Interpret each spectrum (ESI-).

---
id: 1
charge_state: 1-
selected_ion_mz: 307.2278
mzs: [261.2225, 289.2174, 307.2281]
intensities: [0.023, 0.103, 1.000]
annotation: ["C18H29O- (CH2O2 lost)", "C19H29O2- (H2O lost)", "C19H31O3- precursor"]
Result: Ion formula C19H31O3-; adduct and structure open.

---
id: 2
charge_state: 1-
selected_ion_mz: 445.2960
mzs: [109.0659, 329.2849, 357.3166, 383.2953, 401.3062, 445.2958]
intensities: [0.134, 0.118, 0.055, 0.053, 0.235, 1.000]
annotation: ["C7H9O-", "C23H37O-", "C25H41O- (C2O4 lost)", "C26H39O2- (CH2O3 lost)", "C26H41O3- (CO2 lost)", "C27H41O5- precursor"]
Result: Ion formula C27H41O5-; adduct and structure open.

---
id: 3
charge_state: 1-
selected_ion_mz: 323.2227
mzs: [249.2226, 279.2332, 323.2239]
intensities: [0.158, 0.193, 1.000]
annotation: ["C17H29O- (C2H2O3 lost)", "C18H31O2- (CO2 lost)", "C19H31O4- precursor"]
Result: Likely formula C19H32O4 ([M-H]-, ion C19H31O4-).

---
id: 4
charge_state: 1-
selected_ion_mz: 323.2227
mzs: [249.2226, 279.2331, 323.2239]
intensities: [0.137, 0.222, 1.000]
annotation: ["C17H29O- (C2H2O3 lost)", "C18H31O2- (CO2 lost)", "C19H31O4- precursor"]
Result: Likely formula C19H32O4 ([M-H]-, ion C19H31O4-).

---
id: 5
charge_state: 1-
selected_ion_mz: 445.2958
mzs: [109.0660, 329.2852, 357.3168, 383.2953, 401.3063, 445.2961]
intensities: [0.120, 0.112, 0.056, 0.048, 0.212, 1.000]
annotation: ["C7H9O-", "C23H37O-", "C25H41O- (C2O4 lost)", "C26H39O2- (CH2O3 lost)", "C26H41O3- (CO2 lost)", "C27H41O5- precursor"]
Result: Ion formula C27H41O5-; adduct and structure open.

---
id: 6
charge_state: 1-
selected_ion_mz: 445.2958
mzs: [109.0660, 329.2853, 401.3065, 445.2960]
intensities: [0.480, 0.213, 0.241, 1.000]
annotation: ["C7H9O-", "C23H37O-", "C26H41O3- (CO2 lost)", "C27H41O5- precursor"]
Result: Likely formula C27H42O5 ([M-H]-, ion C27H41O5-).
Structure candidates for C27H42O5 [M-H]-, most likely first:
- CC(C)CCCC(C)C1CCC2C(C(=O)O)C(C3(C)CCC(=O)C=C3C(=O)O)CCC12C (31%)
- not listed (69%)

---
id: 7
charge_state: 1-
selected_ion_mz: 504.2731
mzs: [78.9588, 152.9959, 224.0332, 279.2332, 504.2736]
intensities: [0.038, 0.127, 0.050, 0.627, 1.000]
annotation: ["O3P-", "C3H6O5P-", "C6H11NO6P-", "C18H31O2-", "C24H43NO8P- precursor"]
Result: Likely formula C24H44NO8P ([M-H]-, ion C24H43NO8P-).
Structure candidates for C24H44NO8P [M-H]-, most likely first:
- CCCCCC=CCC=CCCCCCCCC(=O)OCC(O)COP(=O)(O)OCCNC=O (in silico) (18%)
- CCCCC=CCC=CCCCCCCCC(=O)NCCOP(=O)(O)OCC(O)COC(C)=O (6%)
- not listed (76%)

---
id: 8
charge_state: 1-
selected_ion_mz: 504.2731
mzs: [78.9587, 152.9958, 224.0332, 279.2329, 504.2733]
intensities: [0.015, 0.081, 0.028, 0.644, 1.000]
annotation: [null, "C3H6O5P-", "C6H11NO6P-", "C18H31O2-", "C24H43NO8P- precursor"]
Result: Likely formula C24H44NO8P ([M-H]-, ion C24H43NO8P-).
Structure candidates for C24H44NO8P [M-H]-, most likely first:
- CCCCCC=CCC=CCCCCCCCC(=O)OCC(O)COP(=O)(O)OCCNC=O (in silico) (18%)
- CCCCC=CCC=CCCCCCCCC(=O)NCCOP(=O)(O)OCC(O)COC(C)=O (6%)
- not listed (76%)

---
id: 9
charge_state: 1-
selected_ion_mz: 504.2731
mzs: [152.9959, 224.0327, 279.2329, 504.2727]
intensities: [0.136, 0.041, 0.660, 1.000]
annotation: ["C3H6O5P-", "C6H11NO6P-", "C18H31O2-", "C24H43NO8P- precursor"]
Result: Likely formula C24H44NO8P ([M-H]-, ion C24H43NO8P-). Likely class: Glycerophospholipids.
Structure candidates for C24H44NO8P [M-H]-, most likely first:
- CCCCCC=CCC=CCCCCCCCC(=O)OCC(O)COP(=O)(O)OCCNC=O (in silico) (18%)
- CCCCC=CCC=CCCCCCCCC(=O)NCCOP(=O)(O)OCC(O)COC(C)=O (6%)
- not listed (76%)

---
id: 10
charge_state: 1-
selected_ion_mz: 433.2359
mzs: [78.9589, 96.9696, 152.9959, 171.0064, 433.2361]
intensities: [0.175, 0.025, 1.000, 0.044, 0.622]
annotation: ["O3P-", null, "C3H6O5P-", "C3H8O6P-", "C21H38O7P- precursor"]
Result: Likely formula C21H39O7P ([M-H]-, ion C21H38O7P-).

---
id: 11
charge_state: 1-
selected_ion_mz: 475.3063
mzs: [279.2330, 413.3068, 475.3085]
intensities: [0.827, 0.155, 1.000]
annotation: ["C18H31O2-", "C27H41O3- (CH2O3 lost)", "C28H43O6- precursor"]
Result: Ion formula C28H43O6-; adduct and structure open.

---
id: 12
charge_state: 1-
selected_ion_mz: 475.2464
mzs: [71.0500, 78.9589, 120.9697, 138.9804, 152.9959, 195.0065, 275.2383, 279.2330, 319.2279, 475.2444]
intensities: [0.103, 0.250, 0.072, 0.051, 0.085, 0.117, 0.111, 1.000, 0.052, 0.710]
annotation: ["C4H7O-", "O3P-", "C2H2O4P-", "C2H4O5P-", "C3H6O5P-", "C5H8O6P-", "C19H31O-", "C18H31O2-", "C20H31O3-", "C23H40O8P- precursor"]
Result: Lipid PA 20:2 (C23H41O8P, [M-H]-); chains and positions are not fixed.

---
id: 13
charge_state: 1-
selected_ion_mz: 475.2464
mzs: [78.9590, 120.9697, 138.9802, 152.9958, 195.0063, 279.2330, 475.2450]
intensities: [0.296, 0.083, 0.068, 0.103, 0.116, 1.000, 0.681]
annotation: ["O3P-", "C2H2O4P-", "C2H4O5P-", "C3H6O5P-", "C5H8O6P-", "C18H31O2-", "C23H40O8P- precursor"]
Result: Lipid PA 20:2 (C23H41O8P, [M-H]-); chains and positions are not fixed.

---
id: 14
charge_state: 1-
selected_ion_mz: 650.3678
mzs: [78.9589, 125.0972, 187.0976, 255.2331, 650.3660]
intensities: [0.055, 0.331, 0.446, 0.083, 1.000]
annotation: ["O3P-", "C8H13O-", "C9H15O4-", "C16H31O2-", "C31H57NO11P- precursor"]
Result: Likely formula C31H58NO11P ([M-H]-, ion C31H57NO11P-).
Structure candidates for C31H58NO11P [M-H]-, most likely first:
- CCCCCCCCCCCCCCCC(=O)OCC(COP(=O)(O)OCCNC=O)OC(=O)CCCCCCCC(=O)O (in silico) (19%)
- not listed (81%)

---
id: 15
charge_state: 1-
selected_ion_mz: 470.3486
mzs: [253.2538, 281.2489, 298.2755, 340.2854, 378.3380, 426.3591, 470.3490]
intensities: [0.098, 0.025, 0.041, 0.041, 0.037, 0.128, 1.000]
annotation: ["C17H33O-", "C18H33O2-", "C18H36NO2-", "C20H38NO3-", "C24H44NO2- (C2H4O4 lost)", "C25H48NO4- (CO2 lost)", "C26H48NO6- precursor"]
Result: Ion formula probably C26H48NO6-.

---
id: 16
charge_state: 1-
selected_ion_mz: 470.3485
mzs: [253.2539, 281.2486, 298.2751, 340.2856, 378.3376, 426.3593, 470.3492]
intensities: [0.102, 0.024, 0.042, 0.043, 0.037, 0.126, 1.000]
annotation: ["C17H33O-", "C18H33O2-", "C18H36NO2-", "C20H38NO3-", "C24H44NO2- (C2H4O4 lost)", "C25H48NO4- (CO2 lost)", "C26H48NO6- precursor"]
Result: Ion formula probably C26H48NO6-.

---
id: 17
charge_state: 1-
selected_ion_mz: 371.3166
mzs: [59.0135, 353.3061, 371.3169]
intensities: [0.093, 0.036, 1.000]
annotation: ["C2H3O2-", "C22H41O3- (H2O lost)", "C22H43O4- precursor"]
Result: Ion formula C22H43O4-; adduct and structure open.

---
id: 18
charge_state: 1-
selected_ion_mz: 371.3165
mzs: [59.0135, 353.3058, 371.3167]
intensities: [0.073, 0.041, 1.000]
annotation: ["C2H3O2-", "C22H41O3- (H2O lost)", "C22H43O4- precursor"]
Result: Ion formula C22H43O4-; adduct and structure open.

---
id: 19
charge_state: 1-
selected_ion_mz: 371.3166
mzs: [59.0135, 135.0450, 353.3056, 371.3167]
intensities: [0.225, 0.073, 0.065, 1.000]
annotation: ["C2H3O2-", null, "C22H41O3- (H2O lost)", "C22H43O4- precursor"]
Result: Ion formula C22H43O4-; adduct and structure open.

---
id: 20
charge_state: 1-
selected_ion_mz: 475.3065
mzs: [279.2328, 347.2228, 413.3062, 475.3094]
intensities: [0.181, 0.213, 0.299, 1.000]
annotation: ["C18H31O2-", "C21H31O4-", "C27H41O3- (CH2O3 lost)", "C28H43O6- precursor"]
Result: Ion formula C28H43O6-; adduct and structure open. Likely class: Steroids and steroid derivatives.

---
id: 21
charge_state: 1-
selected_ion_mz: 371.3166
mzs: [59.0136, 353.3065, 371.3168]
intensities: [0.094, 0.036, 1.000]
annotation: ["C2H3O2-", "C22H41O3- (H2O lost)", "C22H43O4- precursor"]
Result: Ion formula C22H43O4-; adduct and structure open.

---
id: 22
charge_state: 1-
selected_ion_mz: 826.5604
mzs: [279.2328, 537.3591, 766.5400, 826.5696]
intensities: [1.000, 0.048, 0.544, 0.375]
annotation: ["C18H31O2-", null, "C43H77NO8P- (C2H4O2 lost)", "C45H81NO10P- precursor"]
Result: Ion formula C45H81NO10P-; adduct and structure open. Likely class: Glycerophospholipids.

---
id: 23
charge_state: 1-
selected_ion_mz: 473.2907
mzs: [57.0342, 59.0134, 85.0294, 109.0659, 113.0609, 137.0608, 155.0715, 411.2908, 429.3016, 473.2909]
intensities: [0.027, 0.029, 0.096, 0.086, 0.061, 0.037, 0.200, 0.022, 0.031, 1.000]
annotation: ["C3H5O-", "C2H3O2-", "C4H5O2-", "C7H9O-", "C6H9O2-", "C8H9O2-", "C8H11O3-", "C27H39O3- (CH2O3 lost)", "C27H41O4- (CO2 lost)", "C28H41O6- precursor"]
Result: Ion formula C28H41O6-; adduct and structure open.

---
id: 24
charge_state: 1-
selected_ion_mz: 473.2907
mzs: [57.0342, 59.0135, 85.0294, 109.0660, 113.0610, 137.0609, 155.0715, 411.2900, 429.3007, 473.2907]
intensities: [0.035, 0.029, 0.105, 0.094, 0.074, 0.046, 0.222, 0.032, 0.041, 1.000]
annotation: ["C3H5O-", "C2H3O2-", "C4H5O2-", "C7H9O-", "C6H9O2-", "C8H9O2-", "C8H11O3-", "C27H39O3- (CH2O3 lost)", "C27H41O4- (CO2 lost)", "C28H41O6- precursor"]
Result: Ion formula C28H41O6-; adduct and structure open. Likely class: Organooxygen compounds.

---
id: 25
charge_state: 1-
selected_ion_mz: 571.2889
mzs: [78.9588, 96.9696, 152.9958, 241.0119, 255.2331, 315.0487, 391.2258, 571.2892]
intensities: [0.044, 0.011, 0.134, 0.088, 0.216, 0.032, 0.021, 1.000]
annotation: ["O3P-", "H2O4P-", "C3H6O5P-", "C6H10O8P-", "C16H31O2-", "C9H16O10P-", "C19H36O6P-", "C25H48O12P- precursor"]
Result: [M-H]- of LPI 16:0, C25H49O12P (rule-based lipid annotation). The spectrum gives chain length, not branching or attachment site.

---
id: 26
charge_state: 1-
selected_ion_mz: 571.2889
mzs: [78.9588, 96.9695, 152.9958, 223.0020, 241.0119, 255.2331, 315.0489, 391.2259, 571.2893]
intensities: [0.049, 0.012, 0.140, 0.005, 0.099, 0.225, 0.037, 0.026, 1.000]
annotation: ["O3P-", "H2O4P-", "C3H6O5P-", null, "C6H10O8P-", "C16H31O2-", "C9H16O10P-", "C19H36O6P-", "C25H48O12P- precursor"]
Result: Fragments are those of a lysophosphatidylinositol. Mass fits LPI 16:0, C25H49O12P, as [M-H]-.

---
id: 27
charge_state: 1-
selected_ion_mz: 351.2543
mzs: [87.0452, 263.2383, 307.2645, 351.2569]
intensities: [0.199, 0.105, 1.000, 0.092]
annotation: ["C4H7O2-", "C18H31O- (C3H4O3 lost)", "C20H35O2- (CO2 lost)", "C21H35O4- precursor"]
Result: Likely formula C21H36O4 ([M-H]-, ion C21H35O4-).

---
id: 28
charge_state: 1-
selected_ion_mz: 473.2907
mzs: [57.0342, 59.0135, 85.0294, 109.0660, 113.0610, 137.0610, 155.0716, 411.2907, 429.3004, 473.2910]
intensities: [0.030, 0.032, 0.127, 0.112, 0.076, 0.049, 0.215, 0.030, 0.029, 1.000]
annotation: ["C3H5O-", "C2H3O2-", "C4H5O2-", "C7H9O-", "C6H9O2-", "C8H9O2-", "C8H11O3-", "C27H39O3- (CH2O3 lost)", "C27H41O4- (CO2 lost)", "C28H41O6- precursor"]
Result: Ion formula C28H41O6-; adduct and structure open.

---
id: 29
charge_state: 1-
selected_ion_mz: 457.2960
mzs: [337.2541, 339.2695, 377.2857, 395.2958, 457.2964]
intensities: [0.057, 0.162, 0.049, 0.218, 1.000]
annotation: ["C24H33O-", "C24H35O-", "C27H37O- (CH4O4 lost)", "C27H39O2- (CH2O3 lost)", "C28H41O5- precursor"]
Result: Likely formula C28H42O5 ([M-H]-, ion C28H41O5-). Likely class: Steroids and steroid derivatives.

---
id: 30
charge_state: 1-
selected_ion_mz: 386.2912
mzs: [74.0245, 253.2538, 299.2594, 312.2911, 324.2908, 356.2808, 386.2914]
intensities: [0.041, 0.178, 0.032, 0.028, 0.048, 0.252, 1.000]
annotation: ["C2H4NO2-", "C17H33O-", "C18H35O3- (C3H5NO2 lost)", "C19H38NO2- (C2H2O3 lost)", "C20H38NO2- (CH2O3 lost)", "C20H38NO4- (CH2O lost)", "C21H40NO5- precursor"]
Result: Likely formula C21H41NO5 ([M-H]-, ion C21H40NO5-).
Structure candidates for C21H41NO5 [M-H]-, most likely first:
- CCCCCCCCCCCCCCCCC(O)C(=O)NC(CO)C(=O)O (in silico) (19%)
- Mycestericin F, CCCCCCC(=O)CCCCCCCCCCC(O)C(N)(CO)C(=O)O (3%)
- not listed (78%)
